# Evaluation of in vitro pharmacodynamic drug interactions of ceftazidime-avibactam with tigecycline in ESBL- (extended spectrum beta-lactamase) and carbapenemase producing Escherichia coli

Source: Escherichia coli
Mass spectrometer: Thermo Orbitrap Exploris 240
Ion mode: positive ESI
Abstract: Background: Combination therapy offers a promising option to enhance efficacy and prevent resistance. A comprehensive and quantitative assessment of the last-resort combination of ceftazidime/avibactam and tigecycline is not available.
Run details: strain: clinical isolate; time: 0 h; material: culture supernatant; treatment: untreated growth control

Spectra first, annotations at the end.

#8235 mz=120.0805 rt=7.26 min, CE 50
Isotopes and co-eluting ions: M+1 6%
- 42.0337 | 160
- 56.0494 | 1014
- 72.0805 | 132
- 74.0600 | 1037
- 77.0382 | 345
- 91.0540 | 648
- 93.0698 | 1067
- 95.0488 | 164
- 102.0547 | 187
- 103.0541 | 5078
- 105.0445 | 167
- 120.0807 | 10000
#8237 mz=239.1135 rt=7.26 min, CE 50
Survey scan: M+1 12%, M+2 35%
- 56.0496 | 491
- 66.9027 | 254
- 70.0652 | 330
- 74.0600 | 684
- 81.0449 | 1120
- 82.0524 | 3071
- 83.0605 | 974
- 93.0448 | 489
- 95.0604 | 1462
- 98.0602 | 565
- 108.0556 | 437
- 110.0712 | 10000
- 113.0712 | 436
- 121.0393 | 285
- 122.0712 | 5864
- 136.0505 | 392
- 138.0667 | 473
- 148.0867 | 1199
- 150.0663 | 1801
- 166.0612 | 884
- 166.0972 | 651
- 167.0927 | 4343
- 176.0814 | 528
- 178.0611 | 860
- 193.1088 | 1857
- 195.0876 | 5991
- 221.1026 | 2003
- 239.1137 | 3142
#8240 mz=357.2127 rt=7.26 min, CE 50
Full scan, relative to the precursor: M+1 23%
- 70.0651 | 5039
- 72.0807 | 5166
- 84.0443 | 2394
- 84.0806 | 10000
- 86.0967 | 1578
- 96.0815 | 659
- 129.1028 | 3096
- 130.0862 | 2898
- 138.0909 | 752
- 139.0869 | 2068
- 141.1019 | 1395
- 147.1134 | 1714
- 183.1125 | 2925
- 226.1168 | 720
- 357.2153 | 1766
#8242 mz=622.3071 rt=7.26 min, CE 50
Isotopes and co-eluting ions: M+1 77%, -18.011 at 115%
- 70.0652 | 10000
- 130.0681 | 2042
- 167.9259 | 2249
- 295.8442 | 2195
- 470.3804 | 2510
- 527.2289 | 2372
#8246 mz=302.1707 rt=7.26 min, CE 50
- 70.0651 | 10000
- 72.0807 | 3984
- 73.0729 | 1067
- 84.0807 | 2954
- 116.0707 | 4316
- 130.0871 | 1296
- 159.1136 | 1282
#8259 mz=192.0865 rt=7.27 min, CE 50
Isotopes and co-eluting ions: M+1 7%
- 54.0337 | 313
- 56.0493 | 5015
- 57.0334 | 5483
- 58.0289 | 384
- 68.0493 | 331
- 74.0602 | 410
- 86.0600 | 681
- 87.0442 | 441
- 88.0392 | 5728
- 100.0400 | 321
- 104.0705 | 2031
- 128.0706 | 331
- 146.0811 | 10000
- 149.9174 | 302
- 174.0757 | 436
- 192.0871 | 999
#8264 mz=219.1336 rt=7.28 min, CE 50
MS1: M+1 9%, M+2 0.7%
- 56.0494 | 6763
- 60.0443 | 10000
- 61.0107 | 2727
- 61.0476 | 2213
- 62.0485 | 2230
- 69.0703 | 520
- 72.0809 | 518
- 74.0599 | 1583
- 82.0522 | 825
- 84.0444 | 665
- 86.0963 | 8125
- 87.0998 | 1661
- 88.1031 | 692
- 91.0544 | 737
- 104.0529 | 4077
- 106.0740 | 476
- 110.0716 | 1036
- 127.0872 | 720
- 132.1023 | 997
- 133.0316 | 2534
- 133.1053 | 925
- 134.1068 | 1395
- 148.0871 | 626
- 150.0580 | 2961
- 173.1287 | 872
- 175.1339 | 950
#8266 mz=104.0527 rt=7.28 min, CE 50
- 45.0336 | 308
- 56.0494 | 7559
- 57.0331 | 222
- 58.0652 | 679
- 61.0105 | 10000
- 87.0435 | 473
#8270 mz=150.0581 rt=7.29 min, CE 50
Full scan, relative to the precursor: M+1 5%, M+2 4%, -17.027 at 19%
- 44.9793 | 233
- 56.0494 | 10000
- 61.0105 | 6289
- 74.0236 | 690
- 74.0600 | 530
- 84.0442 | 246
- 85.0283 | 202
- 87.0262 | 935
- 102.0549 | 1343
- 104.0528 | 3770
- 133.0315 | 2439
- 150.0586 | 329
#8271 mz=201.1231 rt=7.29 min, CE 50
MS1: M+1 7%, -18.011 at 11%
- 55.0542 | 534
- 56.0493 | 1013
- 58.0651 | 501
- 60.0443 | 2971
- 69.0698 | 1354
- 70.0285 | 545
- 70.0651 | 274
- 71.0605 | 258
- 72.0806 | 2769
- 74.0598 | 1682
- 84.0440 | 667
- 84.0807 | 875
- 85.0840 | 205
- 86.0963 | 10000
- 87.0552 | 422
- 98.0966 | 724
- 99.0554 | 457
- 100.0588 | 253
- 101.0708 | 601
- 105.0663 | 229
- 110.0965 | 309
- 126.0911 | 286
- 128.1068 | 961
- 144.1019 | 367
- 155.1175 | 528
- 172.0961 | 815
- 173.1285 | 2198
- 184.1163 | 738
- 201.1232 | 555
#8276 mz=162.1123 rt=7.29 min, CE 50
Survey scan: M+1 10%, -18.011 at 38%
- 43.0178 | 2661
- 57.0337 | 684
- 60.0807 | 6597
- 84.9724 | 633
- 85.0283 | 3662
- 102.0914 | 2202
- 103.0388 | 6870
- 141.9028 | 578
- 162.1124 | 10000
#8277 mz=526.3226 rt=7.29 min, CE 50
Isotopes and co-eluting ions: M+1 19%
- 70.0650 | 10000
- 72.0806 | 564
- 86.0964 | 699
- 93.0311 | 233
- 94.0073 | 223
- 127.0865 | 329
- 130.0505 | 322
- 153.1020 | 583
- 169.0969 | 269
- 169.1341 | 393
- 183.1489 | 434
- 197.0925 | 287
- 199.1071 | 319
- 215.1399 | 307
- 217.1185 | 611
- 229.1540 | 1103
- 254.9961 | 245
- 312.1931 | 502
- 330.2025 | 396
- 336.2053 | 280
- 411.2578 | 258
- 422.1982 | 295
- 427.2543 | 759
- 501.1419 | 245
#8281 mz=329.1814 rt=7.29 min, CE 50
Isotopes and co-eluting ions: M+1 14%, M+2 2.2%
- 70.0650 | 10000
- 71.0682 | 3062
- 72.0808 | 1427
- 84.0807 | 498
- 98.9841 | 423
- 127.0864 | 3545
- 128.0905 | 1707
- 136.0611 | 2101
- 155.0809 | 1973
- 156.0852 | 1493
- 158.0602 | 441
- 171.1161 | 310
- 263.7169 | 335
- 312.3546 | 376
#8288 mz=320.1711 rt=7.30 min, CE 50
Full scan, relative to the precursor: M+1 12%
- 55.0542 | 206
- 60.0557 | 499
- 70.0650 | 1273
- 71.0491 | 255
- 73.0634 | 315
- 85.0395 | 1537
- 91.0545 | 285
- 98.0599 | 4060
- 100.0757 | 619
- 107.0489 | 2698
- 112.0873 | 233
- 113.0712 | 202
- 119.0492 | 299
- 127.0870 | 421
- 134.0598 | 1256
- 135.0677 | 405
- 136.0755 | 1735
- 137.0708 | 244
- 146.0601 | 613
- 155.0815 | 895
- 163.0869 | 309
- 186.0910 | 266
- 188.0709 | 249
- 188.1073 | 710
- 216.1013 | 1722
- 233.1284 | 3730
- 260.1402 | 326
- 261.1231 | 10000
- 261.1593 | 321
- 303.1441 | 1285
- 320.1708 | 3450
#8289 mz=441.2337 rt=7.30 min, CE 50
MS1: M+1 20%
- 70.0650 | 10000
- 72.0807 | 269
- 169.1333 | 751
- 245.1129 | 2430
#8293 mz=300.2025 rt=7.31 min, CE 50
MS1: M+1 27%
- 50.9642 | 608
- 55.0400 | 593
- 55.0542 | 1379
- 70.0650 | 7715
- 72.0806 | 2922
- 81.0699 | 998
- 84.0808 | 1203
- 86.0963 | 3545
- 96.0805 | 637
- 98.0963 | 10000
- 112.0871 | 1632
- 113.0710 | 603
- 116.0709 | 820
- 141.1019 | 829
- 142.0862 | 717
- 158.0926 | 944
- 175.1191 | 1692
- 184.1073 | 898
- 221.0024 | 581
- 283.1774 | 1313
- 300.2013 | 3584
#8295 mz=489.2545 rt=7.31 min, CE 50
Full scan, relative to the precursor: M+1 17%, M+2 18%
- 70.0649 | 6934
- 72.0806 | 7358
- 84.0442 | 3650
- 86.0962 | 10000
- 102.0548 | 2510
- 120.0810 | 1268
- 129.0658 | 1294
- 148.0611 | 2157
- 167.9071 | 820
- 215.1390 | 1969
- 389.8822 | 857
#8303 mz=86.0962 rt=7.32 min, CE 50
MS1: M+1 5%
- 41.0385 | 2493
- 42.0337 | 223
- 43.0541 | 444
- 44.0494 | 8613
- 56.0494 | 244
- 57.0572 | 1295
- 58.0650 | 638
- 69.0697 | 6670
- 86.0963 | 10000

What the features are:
8235 (120.0805): Composition C8H10N+; not identified further. May be an in-source fragment.
Fragment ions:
m/z 56.0494 C3H6N+ (C5H4 lost)
m/z 77.0382 C6H5+ (C2H5N lost)
m/z 91.0540 C7H7+ (CH3N lost)
m/z 93.0698 C7H9+ (HCN lost)
m/z 103.0541 C8H7+ (NH3 lost)
m/z 120.0807 C8H10N+ precursor
8237 (239.1135): Likely formula C10H14N4O3 ([M+H]+, ion C10H15N4O3+).
Fragment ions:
m/z 56.0496 C3H6N+
m/z 74.0600 C3H8NO+
m/z 81.0449 C4H5N2+
m/z 83.0605 C4H7N2+
m/z 93.0448 C5H5N2+
m/z 95.0604 C5H7N2+
m/z 98.0602 C5H8NO+
m/z 108.0556 C5H6N3+
m/z 110.0712 C5H8N3+
m/z 113.0712 C5H9N2O+
m/z 122.0712 C6H8N3+
m/z 138.0667 C6H8N3O+
m/z 148.0867 C8H10N3+ (C2H5NO3 lost)
m/z 150.0663 C7H8N3O+ (C3H7NO2 lost)
m/z 166.0612 C7H8N3O2+ (C3H7NO lost)
m/z 166.0972 C8H12N3O+ (C2H3NO2 lost)
m/z 167.0927 C7H11N4O+ (C3H4O2 lost)
m/z 176.0814 C9H10N3O+ (CH5NO2 lost)
m/z 178.0611 C8H8N3O2+ (C2H7NO lost)
m/z 193.1088 C9H13N4O+ (CH2O2 lost)
m/z 195.0876 C8H11N4O2+ (C2H4O lost)
m/z 221.1026 C10H13N4O2+ (H2O lost)
m/z 239.1137 C10H15N4O3+ precursor
Structure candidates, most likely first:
CC(O)C1NC(=O)C(Cc2cnc[nH]2)NC1=O as [M+H]+ (in silico): 0.13
Thr-His, CC(O)C(N)C(=O)NC(Cc1cnc[nH]1)C(=O)O as [M+H-H2O]+: 0.10
other: 0.77
8240 (357.2127): Likely formula C16H28N4O5 ([M+H]+, ion C16H29N4O5+).
Fragment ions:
m/z 70.0651 C4H8N+
m/z 72.0807 C4H10N+
m/z 84.0443 C4H6NO+
m/z 84.0806 C5H10N+
m/z 86.0967 C5H12N+
m/z 96.0815 C6H10N+
m/z 129.1028 C6H13N2O+
m/z 130.0862 C6H12NO2+
m/z 138.0909 C8H12NO+
m/z 139.0869 C7H11N2O+
m/z 141.1019 C7H13N2O+
m/z 147.1134 C6H15N2O2+
m/z 183.1125 C9H15N2O2+
m/z 357.2153 C16H29N4O5+ precursor
Structure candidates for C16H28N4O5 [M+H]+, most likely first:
PyroGlu-Val-Lys, CC(C)C(NC(=O)C1CCC(=O)N1)C(=O)NC(CCCCN)C(=O)O: 0.26
other: 0.74
8242 (622.3071): No annotation.
8246 (302.1707): Likely formula C13H23N3O5 ([M+H]+, ion C13H24N3O5+).
Fragment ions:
m/z 70.0651 C4H8N+
m/z 72.0807 C4H10N+
m/z 84.0807 C5H10N+
m/z 116.0707 C5H10NO2+
m/z 130.0871 C6H12NO2+
m/z 159.1136 C7H15N2O2+
8259 (192.0865): Likely formula C7H13NO5 ([M+H]+, ion C7H14NO5+). Class: Carboxylic acids and derivatives.
Fragment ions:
m/z 56.0493 C3H6N+
m/z 57.0334 C3H5O+
m/z 74.0602 C3H8NO+
m/z 86.0600 C4H8NO+
m/z 87.0442 C4H7O2+
m/z 88.0392 C3H6NO2+
m/z 104.0705 C4H10NO2+ (C3H4O3 lost)
m/z 146.0811 C6H12NO3+ (CH2O2 lost)
m/z 174.0757 C7H12NO4+ (H2O lost)
m/z 192.0871 C7H14NO5+ precursor
Structure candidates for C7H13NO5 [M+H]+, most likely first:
CC1(C(=O)O)NC(CO)(CO)CO1: 0.34
other: 0.66
8264 (219.1336): Likely formula C9H18N2O4 ([M+H]+, ion C9H19N2O4+). Class: Carboxylic acids and derivatives.
Fragment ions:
m/z 56.0494 C3H6N+
m/z 60.0443 C2H6NO+
m/z 69.0703 C5H9+
m/z 72.0809 C4H10N+
m/z 74.0599 C3H8NO+
m/z 84.0444 C4H6NO+
m/z 86.0963 C5H12N+
m/z 91.0544 C7H7+
m/z 127.0872 C6H11N2O+ (C3H8O3 lost)
m/z 132.1023 C6H14NO2+ (C3H5NO2 lost)
m/z 173.1287 C8H17N2O2+ (CH2O2 lost)
8266 (104.0527): Composition C4H10NS+; not identified further. May be an in-source fragment.
Fragment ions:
m/z 56.0494 C3H6N+ (CH4S lost)
m/z 58.0652 C3H8N+ (CH2S lost)
m/z 61.0105 C2H5S+ (C2H5N lost)
8270 (150.0581): [M+H]+, C5H11NO2S, CSCCC(N)C(=O)O, Methionine [level 2].
Fragment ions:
m/z 56.0494 C3H6N+ (C2H6O2S lost)
m/z 61.0105 C2H5S+ (C3H7NO2 lost)
m/z 74.0236 C2H4NO2+ (C3H8S lost)
m/z 74.0600 C3H8NO+ (C2H4OS lost)
m/z 84.0442 C4H6NO+ (CH6OS lost)
m/z 85.0283 C4H5O2+ (CH7NS lost)
m/z 87.0262 C4H7S+ (CH5NO2 lost)
m/z 102.0549 C4H8NO2+ (CH4S lost)
m/z 104.0528 C4H10NS+ (CH2O2 lost)
m/z 133.0315 C5H9O2S+ (NH3 lost)
m/z 150.0586 C5H12NO2S+ precursor
8271 (201.1231): Composition C9H17N2O3+; not identified further.
Fragment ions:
m/z 55.0542 C4H7+
m/z 56.0493 C3H6N+
m/z 58.0651 C3H8N+
m/z 60.0443 C2H6NO+
m/z 69.0698 C5H9+
m/z 70.0285 C3H4NO+
m/z 72.0806 C4H10N+
m/z 74.0598 C3H8NO+
m/z 84.0440 C4H6NO+
m/z 84.0807 C5H10N+
m/z 86.0963 C5H12N+
m/z 87.0552 C3H7N2O+
m/z 98.0966 C6H12N+
m/z 99.0554 C4H7N2O+
m/z 101.0708 C4H9N2O+
m/z 128.1068 C7H14NO+ (C2H3NO2 lost)
m/z 155.1175 C8H15N2O+ (CH2O2 lost)
m/z 172.0961 C8H14NO3+ (CH3N lost)
m/z 173.1285 C8H17N2O2+ (CO lost)
m/z 201.1232 C9H17N2O3+ precursor
8276 (162.1123): Composition C7H16NO3+; not identified further. Class: Organonitrogen compounds.
Fragment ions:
m/z 43.0178 C2H3O+
m/z 57.0337 C3H5O+
m/z 60.0807 C3H10N+
m/z 85.0283 C4H5O2+ (C3H11NO lost)
m/z 102.0914 C5H12NO+ (C2H4O2 lost)
m/z 103.0388 C4H7O3+ (C3H9N lost)
m/z 162.1124 C7H16NO3+ precursor
8277 (526.3226): Likely formula C25H43N5O7 ([M+H]+, ion C25H44N5O7+). Class: Polypeptides.
Fragment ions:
m/z 70.0650 C4H8N+
m/z 72.0806 C4H10N+
m/z 86.0964 C5H12N+
m/z 153.1020 C8H13N2O+
m/z 183.1489 C10H19N2O+
m/z 217.1185 C9H17N2O4+
m/z 229.1540 C11H21N2O3+
m/z 427.2543 C20H35N4O6+ (C5H9NO lost)
8281 (329.1814): Likely formula C14H24N4O5 ([M+H]+, ion C14H25N4O5+).
Fragment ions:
m/z 70.0650 C4H8N+
m/z 72.0808 C4H10N+
m/z 84.0807 C5H10N+
m/z 127.0864 C6H11N2O+
m/z 136.0611 C4H10NO4+
m/z 155.0809 C7H11N2O2+
m/z 158.0602 C10H8NO+
8288 (320.1711): Likely formula C15H21N5O3 ([M+H]+, ion C15H22N5O3+).
Fragment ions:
m/z 70.0650 C4H8N+
m/z 85.0395 C3H5N2O+
m/z 98.0599 C5H8NO+
m/z 100.0757 C5H10NO+
m/z 107.0489 C7H7O+
m/z 127.0870 C6H11N2O+
m/z 134.0598 C8H8NO+
m/z 136.0755 C8H10NO+
m/z 146.0601 C9H8NO+
m/z 155.0815 C7H11N2O2+
m/z 188.1073 C12H14NO+
m/z 216.1013 C13H14NO2+
m/z 233.1284 C13H17N2O2+ (C2H5N3O lost)
m/z 261.1231 C14H17N2O3+ (CH5N3 lost)
m/z 303.1441 C15H19N4O3+ (NH3 lost)
m/z 320.1708 C15H22N5O3+ precursor
Structure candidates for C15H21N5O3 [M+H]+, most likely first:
N=C(N)NCCCC1NC(=O)C(Cc2ccc(O)cc2)NC1=O: 0.50
other: 0.50
8289 (441.2337): Likely formula C20H32N4O7 ([M+H]+, ion C20H33N4O7+). Class: Polypeptides.
Fragment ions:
m/z 70.0650 C4H8N+
m/z 169.1333 C9H17N2O+
m/z 245.1129 C10H17N2O5+
Structure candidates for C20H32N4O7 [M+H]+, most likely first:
CC(C)C(NC(=O)C1CCCN1)C(=O)N1CCCC1C(=O)NC(CCC(=O)O)C(=O)O (in silico): 0.16
CC(C)C(N)C(=O)N1CCCC1C(=O)N1CCCC1C(=O)NC(CCC(=O)O)C(=O)O (in silico): 0.03
other: 0.81
8293 (300.2025): Likely formula C13H25N5O3 ([M+H]+, ion C13H26N5O3+). Class: Carboxylic acids and derivatives.
Fragment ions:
m/z 55.0542 C4H7+
m/z 70.0650 C4H8N+
m/z 72.0806 C4H10N+
m/z 81.0699 C6H9+
m/z 84.0808 C5H10N+
m/z 86.0963 C5H12N+
m/z 96.0805 C6H10N+
m/z 98.0963 C6H12N+
m/z 112.0871 C5H10N3+
m/z 113.0710 C5H9N2O+
m/z 116.0709 C5H10NO2+
m/z 141.1019 C7H13N2O+
m/z 142.0862 C7H12NO2+
m/z 158.0926 C6H12N3O2+
m/z 175.1191 C6H15N4O2+
m/z 184.1073 C8H14N3O2+
m/z 300.2013 C13H26N5O3+ precursor
8295 (489.2545): Likely formula C21H36N4O9 ([M+H]+, ion C21H37N4O9+).
Fragment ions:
m/z 70.0649 C4H8N+
m/z 72.0806 C4H10N+
m/z 84.0442 C4H6NO+
m/z 86.0962 C5H12N+
m/z 102.0548 C4H8NO2+
m/z 120.0810 C8H10N+
m/z 129.0658 C5H9N2O2+
m/z 148.0611 C5H10NO4+
m/z 215.1390 C10H19N2O3+
8303 (86.0962): Composition C5H12N+; not identified further. May be an in-source fragment.
Fragment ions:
m/z 41.0385 C3H5+ (C2H7N lost)
m/z 43.0541 C3H7+ (C2H5N lost)
m/z 44.0494 C2H6N+ (C3H6 lost)
m/z 58.0650 C3H8N+ (C2H4 lost)
m/z 69.0697 C5H9+ (NH3 lost)
m/z 86.0963 C5H12N+ precursor
